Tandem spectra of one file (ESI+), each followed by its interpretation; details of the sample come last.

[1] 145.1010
145.1011 = 100 = C11H13+ precursor
117.0700 = 60 = C9H9+ loss of C2H4
121.9662 = 41
91.0546 = 23 = C7H7+ loss of C4H6
105.0702 = 22 = C8H9+ loss of C3H4
130.0775 = 16 = C10H10+•
62.9297 = 10
143.0856 = 10
115.0545 = 4 = C9H7+ loss of C2H6
67.0547 = 4 = C5H7+ loss of C6H6
122.0188 = 3
100.1126 = 3
103.0543 = 3 = C8H7+ loss of C3H6
116.0625 = 3
129.0700 = 2
122.0339 = 2
-> The ion is C11H13+. Observed at 4.0 min.

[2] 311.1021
293.0914 = 100 = C17H13N2O3+ loss of H2O
261.0652 = 69 = C16H9N2O2+ loss of CH6O2
311.1019 = 55 = C17H15N2O4+ precursor
279.0759 = 27 = C16H11N2O3+ loss of CH4O
205.0757 = 8 = C14H9N2+
-> Ion C17H15N2O4+, likely [M+H]+ of C17H14N2O4; structure open. Observed at 3.9 min.
Structure candidates for C17H14N2O4 [M+H]+, most likely first: COC(=O)C(C)c1cccc2nc3c(C(=O)O)cccc3nc12 (in silico) 0.14 | COc1cc(C=Cc2nc3c(C(=O)O)cccc3[nH]2)ccc1O 0.10 | not listed 0.76

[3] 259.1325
155.0853 = 100 = C12H11+
145.1010 = 49 = C11H13+
117.0699 = 45 = C9H9+
165.0696 = 41 = C13H9+ loss of C3H10O3
183.0802 = 40 = C13H11O+ loss of C3H8O2
129.0698 = 40 = C10H9+
131.0854 = 39 = C10H11+
159.0802 = 36 = C11H11O+
173.0959 = 24 = C12H13O+ loss of C4H6O2
157.0646 = 21 = C11H9O+
157.1009 = 19 = C12H13+
141.0697 = 17 = C11H9+
71.0133 = 16 = C3H3O2+
241.1219 = 12 = C16H17O2+ loss of H2O
91.0546 = 11 = C7H7+
143.0853 = 11 = C11H11+
195.1167 = 11 = C15H15+ loss of CH2O2 + H2O
55.0185 = 10 = C3H3O+
213.1270 = 10 = C15H17O+ loss of CH2O2
259.1324 = 9 = C16H19O3+ precursor
185.1320 = 9 = C14H17+ loss of C2H2O3
201.0907 = 8 = C13H13O2+ loss of C3H6O
-> The ion is C16H19O3+. Observed at 4.0 min.

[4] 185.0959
167.0854 = 100 = C13H11+ loss of H2O
129.0699 = 77 = C10H9+ loss of C3H4O
155.0854 = 60 = C12H11+ loss of CH2O
185.0957 = 54 = C13H13O+ precursor
157.1010 = 53 = C12H13+ loss of CO
55.0185 = 16 = C3H3O+
157.0648 = 11 = C11H9O+ loss of C2H4
142.0775 = 9
115.0543 = 9 = C9H7+ loss of C4H6O
141.0695 = 8 = C11H9+ loss of C2H4O
143.0856 = 7 = C11H11+ loss of C2H2O
144.0566 = 5
117.0700 = 5 = C9H9+ loss of C4H4O
91.0547 = 4 = C7H7+ loss of C6H6O
165.0701 = 4
152.0620 = 4
105.0698 = 3
-> The ion is C13H13O+. Observed at 3.9 min.

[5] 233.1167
173.0957 = 100 = C12H13O+ loss of C2H4O2
155.0853 = 77 = C12H11+ loss of C2H6O3
169.1011 = 70 = C13H13+ loss of CH2O2 + H2O
197.0959 = 52 = C14H13O+ loss of 2 H2O
215.1063 = 48 = C14H15O2+ loss of H2O
179.0853 = 34 = C14H11+ loss of 3 H2O
131.0490 = 25 = C9H7O+
141.0694 = 22 = C11H9+ loss of C3H8O3
91.0545 = 17 = C7H7+
175.1112 = 12 = C12H15O+ loss of C2H2O2
233.1160 = 12 = C14H17O3+ precursor
129.0695 = 11 = C10H9+
133.0643 = 9 = C9H9O+
131.0853 = 9 = C10H11+
157.1017 = 7 = C12H13+ loss of C2H4O3
143.0859 = 6 = C11H11+ loss of C3H6O3
154.0770 = 6
85.0286 = 5 = C4H5O2+
117.0696 = 5 = C9H9+
95.0494 = 5 = C6H7O+
55.0185 = 5 = C3H3O+
225.0049 = 4
-> The ion is C14H17O3+. Observed at 3.9 min.

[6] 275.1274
167.0853 = 100 = C13H11+
185.0957 = 75 = C13H13O+ loss of C3H6O3
141.0698 = 62 = C11H9+
171.0802 = 45 = C12H11O+
157.0646 = 39 = C11H9O+
129.0698 = 33 = C10H9+
169.1010 = 31 = C13H13+
213.0909 = 28 = C14H13O2+ loss of C2H6O2
155.0854 = 28 = C12H11+
195.0799 = 27 = C14H11O+ loss of C2H8O3
143.0855 = 20 = C11H11+
131.0495 = 17 = C9H7O+
193.1009 = 16 = C15H13+ loss of CH6O4
153.0695 = 15 = C12H9+
55.0185 = 12 = C3H3O+
157.1013 = 12 = C12H13+
143.0488 = 11 = C10H7O+
211.1114 = 10 = C15H15O+ loss of CH2O2 + H2O
231.1016 = 10 = C14H15O3+ loss of C2H4O
224.9839 = 9
91.0546 = 8 = C7H7+
206.9741 = 8
-> The ion is C16H19O4+. Observed at 3.8 min.

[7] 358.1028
259.0709 = 100 = C13H11N2O4+ loss of C4H5NO2
201.0656 = 53 = C11H9N2O2+
231.0761 = 31 = C12H11N2O3+
229.0605 = 30 = C12H9N2O3+
188.0340 = 18 = C10H6NO3+
358.1027 = 11 = C17H16N3O6+ precursor
178.0499 = 5 = C9H8NO3+
72.0449 = 4
-> Ion formula probably C17H16N3O6+. Observed at 4.0 min.

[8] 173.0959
145.1010 = 100 = C11H13+ loss of CO
173.0959 = 54 = C12H13O+ precursor
117.0700 = 23 = C9H9+ loss of C3H4O
131.0491 = 13 = C9H7O+ loss of C3H6
91.0544 = 11 = C7H7+ loss of C5H6O
155.0854 = 10 = C12H11+ loss of H2O
129.0698 = 8 = C10H9+ loss of C2H4O
131.0853 = 6 = C10H11+ loss of C2H2O
143.0856 = 6 = C11H11+ loss of CH2O
149.9402 = 6
145.0654 = 5 = C10H9O+ loss of C2H4
105.0698 = 5 = C8H9+ loss of C4H4O
95.0492 = 4 = C6H7O+ loss of C6H6
159.0255 = 3
67.0545 = 3
-> The ion is C12H13O+. Possibly an in-source product of scan 3. Observed at 4.0 min.

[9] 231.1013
213.0906 = 100 = C14H13O2+ loss of H2O
167.0853 = 35 = C13H11+ loss of CH2O2 + H2O
157.0646 = 30 = C11H9O+ loss of C3H6O2
195.0801 = 29 = C14H11O+ loss of 2 H2O
185.0959 = 21 = C13H13O+ loss of CH2O2
171.0802 = 9 = C12H11O+ loss of C2H4O2
144.0568 = 4
-> The ion is C14H15O3+. Observed at 3.8 min.

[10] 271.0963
183.0802 = 100 = C13H11O+ loss of C3H4O3
211.0750 = 43 = C14H11O2+ loss of C2H4O2
185.0961 = 28 = C13H13O+ loss of C3H2O3
155.0854 = 26 = C12H11+
207.0800 = 20 = C15H11O+ loss of CH2O2 + H2O
157.0646 = 18 = C11H9O+
181.0644 = 17 = C13H9O+ loss of C3H6O3
165.0695 = 15 = C13H9+
169.0647 = 14 = C12H9O+
141.0701 = 10 = C11H9+
131.0854 = 9 = C10H11+
159.0806 = 8 = C11H11O+
225.0910 = 8 = C15H13O2+ loss of CH2O2
221.8862 = 7
197.0957 = 7 = C14H13O+ loss of C2H2O3
253.0591 = 6
129.0694 = 5 = C10H9+
68.9976 = 5 = C3HO2+
185.0588 = 5
153.0698 = 5 = C12H9+
187.0751 = 5 = C12H11O2+ loss of C4H4O2
179.0847 = 4
-> Ion C16H15O4+, likely [M+H]+ of C16H14O4; structure open. Observed at 3.8 min.

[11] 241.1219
181.1008 = 100 = C14H13+ loss of C2H4O2
195.1165 = 15 = C15H15+ loss of CH2O2
166.0775 = 14 = C13H10+•
241.1216 = 7 = C16H17O2+ precursor
141.0697 = 7 = C11H9+
179.0853 = 6 = C14H11+ loss of C2H6O2
223.0499 = 5
165.0696 = 4 = C13H9+ loss of C3H8O2
153.0697 = 4 = C12H9+ loss of C4H8O2
71.0497 = 4 = C4H7O+
167.0852 = 4
180.0930 = 4
-> The ion is C16H17O2+. Observed at 3.9 min.

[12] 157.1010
157.1010 = 100 = C12H13+ precursor
129.0698 = 75 = C10H9+ loss of C2H4
142.0775 = 11 = C11H10+•
115.0543 = 7 = C9H7+ loss of C3H6
128.0620 = 6
91.0545 = 5 = C7H7+ loss of C5H6
53.9396 = 3
144.9662 = 2
-> The ion is C12H13+. Observed at 3.9 min.

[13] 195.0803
195.0804 = 100 = C14H11O+ precursor
167.0854 = 38 = C13H11+ loss of CO
165.0701 = 11 = C13H9+ loss of CH2O
180.0932 = 11
166.0776 = 6 = C13H10+•
177.0699 = 6 = C14H9+ loss of H2O
153.0703 = 5 = C12H9+ loss of C2H2O
97.0285 = 3
164.9857 = 3
53.9191 = 2
131.0859 = 2
93.0702 = 2
57.0344 = 2 = C3H5O+
-> The ion is C14H11O+. Observed at 3.8 min.

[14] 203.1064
157.1009 = 100 = C12H13+ loss of CH2O2
129.0698 = 90 = C10H9+ loss of C3H6O2
117.0699 = 16 = C9H9+ loss of C4H6O2
91.0546 = 15 = C7H7+
167.0853 = 14 = C13H11+ loss of 2 H2O
131.0854 = 12 = C10H11+ loss of C3H4O2
142.0775 = 11 = C11H10+•
115.0543 = 10 = C9H7+ loss of C4H8O2
155.0853 = 8 = C12H11+ loss of CH4O2
141.0697 = 6 = C11H9+ loss of C2H6O2
105.0701 = 5 = C8H9+ loss of C5H6O2
143.0853 = 5 = C11H11+ loss of C2H4O2
133.0647 = 5 = C9H9O+ loss of C4H6O
128.0620 = 4
185.0959 = 3
-> The ion is C13H15O2+. Observed at 3.8 min.

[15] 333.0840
333.0843 = 100 = C17H14N2NaO4+ precursor
289.0945 = 96 = C16H14N2NaO2+ loss of CO2
315.0733 = 73 = C17H12N2NaO3+ loss of H2O
265.0794 = 6
294.2227 = 6
193.1932 = 6
96.8832 = 6
-> Ion C17H14N2NaO4+, likely [M+Na]+ of C17H14N2O4; structure open. This ion alone may not settle the call. Observed at 3.9 min.

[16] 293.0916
261.0653 = 100 = C16H9N2O2+ loss of CH4O
279.0759 = 99 = C16H11N2O3+ loss of CH2
205.0757 = 68 = C14H9N2+ loss of C3H4O3
293.0915 = 33 = C17H13N2O3+ precursor
233.0707 = 10 = C15H9N2O+ loss of C2H4O2
235.0500 = 5
278.0681 = 5
222.0781 = 4
-> Ion C17H13N2O3+, likely [M+H]+ of C17H12N2O3; structure open. Observed at 4.0 min.

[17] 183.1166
183.1167 = 100 = C14H15+ precursor
155.0854 = 68 = C12H11+ loss of C2H4
141.0697 = 63 = C11H9+ loss of C3H6
168.0933 = 19 = C13H12+•
165.0697 = 19
113.9638 = 14
131.9742 = 10
142.0777 = 7 = C11H10+•
154.0775 = 7 = C12H10+•
153.0698 = 7 = C12H9+ loss of C2H6
91.0546 = 6 = C7H7+ loss of C7H8
55.0549 = 4 = C4H7+
159.9690 = 4
72.9376 = 3
129.0701 = 3 = C10H9+ loss of C4H6
143.0855 = 3 = C11H11+ loss of C3H4
55.0185 = 3
-> Ion formula probably C14H15+. Observed at 4.0 min.

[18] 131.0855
131.0855 = 100 = C10H11+ precursor
91.0546 = 63 = C7H7+ loss of C3H4
129.0699 = 10
116.0622 = 9 = C9H8+•
103.0544 = 4 = C8H7+ loss of C2H4
125.9611 = 4
71.9298 = 3
89.9403 = 2
107.9505 = 2
-> The ion is C10H11+. Observed at 3.7 min.

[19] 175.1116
129.0698 = 100 = C10H9+ loss of C2H6O
91.0545 = 69 = C7H7+ loss of C5H8O
157.1009 = 41 = C12H13+ loss of H2O
175.1117 = 31 = C12H15O+ precursor
131.0854 = 19 = C10H11+ loss of C2H4O
115.0543 = 11 = C9H7+ loss of C3H8O
117.0699 = 10 = C9H9+ loss of C3H6O
142.0776 = 8
133.0647 = 5 = C9H9O+ loss of C3H6
105.0701 = 4
-> The ion is C12H15O+. Observed at 3.8 min.

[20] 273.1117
185.0959 = 100 = C13H13O+ loss of C3H4O3
213.0907 = 44 = C14H13O2+ loss of C2H4O2
195.0803 = 32 = C14H11O+ loss of C2H6O3
55.0185 = 28 = C3H3O+
167.0854 = 26 = C13H11+
183.0800 = 22 = C13H11O+ loss of C3H6O3
209.0961 = 20 = C15H13O+ loss of CH2O2 + H2O
169.0655 = 17 = C12H9O+
157.0646 = 15 = C11H9O+
72.9376 = 15
200.9992 = 12
155.0853 = 11 = C12H11+
181.1012 = 11 = C14H13+ loss of C2H4O4
227.1054 = 11
171.0799 = 11 = C12H11O+
157.1011 = 10 = C12H13+
165.0689 = 10
220.9892 = 10
211.0751 = 10 = C14H11O2+ loss of C2H6O2
237.0910 = 9 = C16H13O2+ loss of 2 H2O
178.0604 = 9
129.0696 = 8 = C10H9+
-> The ion is C16H17O4+. Observed at 3.7 min.

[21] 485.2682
225.1271 = 100 = C16H17O+
183.1168 = 75 = C14H15+
143.0854 = 67 = C11H11+
207.1167 = 63 = C16H15+
141.0697 = 58 = C11H9+
155.0854 = 57 = C12H11+
181.1009 = 52 = C14H13+
169.1008 = 51 = C13H13+
129.0699 = 45 = C10H9+
157.1010 = 34 = C12H13+
269.1538 = 31 = C18H21O2+
243.1381 = 31 = C16H19O2+
185.0961 = 30 = C13H13O+
179.0854 = 29 = C14H11+
449.1822 = 28
249.0657 = 27
197.1326 = 26 = C15H17+
197.0965 = 22 = C14H13O+
421.1896 = 20
449.2472 = 18 = C32H33O2+ loss of 2 H2O
167.0853 = 16 = C13H11+
195.1174 = 16 = C15H15+
-> Ion formula probably C32H37O4+. Observed at 4.0 min.

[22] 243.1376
183.1166 = 100 = C14H15+ loss of C2H4O2
225.1270 = 66 = C16H17O+ loss of H2O
141.0697 = 60 = C11H9+
155.0853 = 57 = C12H11+ loss of C4H8O2
143.0854 = 53 = C11H11+
207.1165 = 52 = C16H15+ loss of 2 H2O
169.1009 = 50 = C13H13+ loss of C3H6O2
129.0698 = 29 = C10H9+
181.1010 = 25 = C14H13+ loss of C2H6O2
197.1321 = 22 = C15H17+ loss of CH2O2
179.0853 = 20 = C14H11+ loss of C2H8O2
243.1376 = 14 = C16H19O2+ precursor
165.0697 = 14 = C13H9+ loss of C3H10O2
55.0549 = 14 = C4H7+
69.0704 = 12 = C5H9+
197.0966 = 12 = C14H13O+ loss of C2H6O
183.0802 = 10 = C13H11O+ loss of C3H8O
71.0497 = 9 = C4H7O+
87.0444 = 8 = C4H7O2+
91.0546 = 8 = C7H7+
168.0931 = 8
128.0620 = 7
-> The ion is C16H19O2+. Observed at 4.0 min.

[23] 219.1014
145.1009 = 100 = C11H13+ loss of C2H2O3
155.0853 = 57 = C12H11+ loss of CH2O2 + H2O
135.0439 = 37 = C8H7O2+ loss of C5H8O
91.0545 = 29 = C7H7+
117.0699 = 20 = C9H9+
165.0696 = 19 = C13H9+ loss of 3 H2O
173.0958 = 17 = C12H13O+ loss of CH2O2
131.0490 = 14 = C9H7O+ loss of C4H8O2
183.0801 = 14 = C13H11O+ loss of 2 H2O
129.0698 = 10 = C10H9+ loss of C3H6O3
141.0696 = 8 = C11H9+ loss of C2H6O3
131.0854 = 7 = C10H11+ loss of C3H4O3
143.0853 = 5 = C11H11+ loss of C2H4O3
105.0700 = 4
219.1011 = 4 = C13H15O3+ precursor
153.0696 = 3
-> The ion is C13H15O3+. Observed at 4.0 min.

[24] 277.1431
155.0854 = 100 = C12H11+
145.1010 = 95 = C11H13+
219.1013 = 44 = C13H15O3+ loss of C3H6O
173.0960 = 43 = C12H13O+
183.0803 = 38 = C13H11O+ loss of C3H10O3
91.0546 = 34 = C7H7+
165.0697 = 27 = C13H9+
159.0804 = 27 = C11H11O+
129.0699 = 27 = C10H9+
135.0440 = 24 = C8H7O2+
131.0855 = 21 = C10H11+
117.0699 = 19 = C9H9+
141.0696 = 17 = C11H9+
131.0492 = 16 = C9H7O+
201.0908 = 16 = C13H13O2+ loss of C3H8O2
237.1118 = 15 = C13H17O4+ loss of C3H4
175.1116 = 14 = C12H15O+
157.1010 = 13 = C12H13+
143.0853 = 12 = C11H11+
157.0649 = 12 = C11H9O+
169.1009 = 11 = C13H13+
241.1223 = 10 = C16H17O2+ loss of 2 H2O
-> The ion is C16H21O4+. Observed at 4.0 min.

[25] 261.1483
159.0803 = 100 = C11H11O+
197.1322 = 72 = C15H17+ loss of CH2O2 + H2O
243.1375 = 21 = C16H19O2+ loss of H2O
155.0856 = 17 = C12H11+
131.0856 = 16 = C10H11+
169.1007 = 15 = C13H13+ loss of C3H8O3
141.0700 = 14 = C11H9+
225.1275 = 12 = C16H17O+ loss of 2 H2O
129.0695 = 11 = C10H9+
117.0697 = 8 = C9H9+
207.1165 = 7 = C16H15+ loss of 3 H2O
143.0853 = 7 = C11H11+
79.0544 = 7 = C6H7+
161.0954 = 6 = C11H13O+
69.0702 = 6 = C5H9+
105.0699 = 5 = C8H9+
91.0545 = 5 = C7H7+
162.1037 = 5
71.0496 = 4 = C4H7O+
261.1490 = 4 = C16H21O3+ precursor
183.1162 = 4 = C14H15+ loss of C2H6O3
181.1003 = 4
-> The ion is C16H21O3+. Observed at 3.8 min.

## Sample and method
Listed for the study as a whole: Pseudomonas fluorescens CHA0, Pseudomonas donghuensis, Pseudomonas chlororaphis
Acquired on: Q Exactive HF
Preparation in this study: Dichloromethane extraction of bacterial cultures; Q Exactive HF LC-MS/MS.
Extract: dichloromethane
Study: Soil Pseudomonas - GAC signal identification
Keywords: pseudomonas, two component system, biocontrol, antifungal
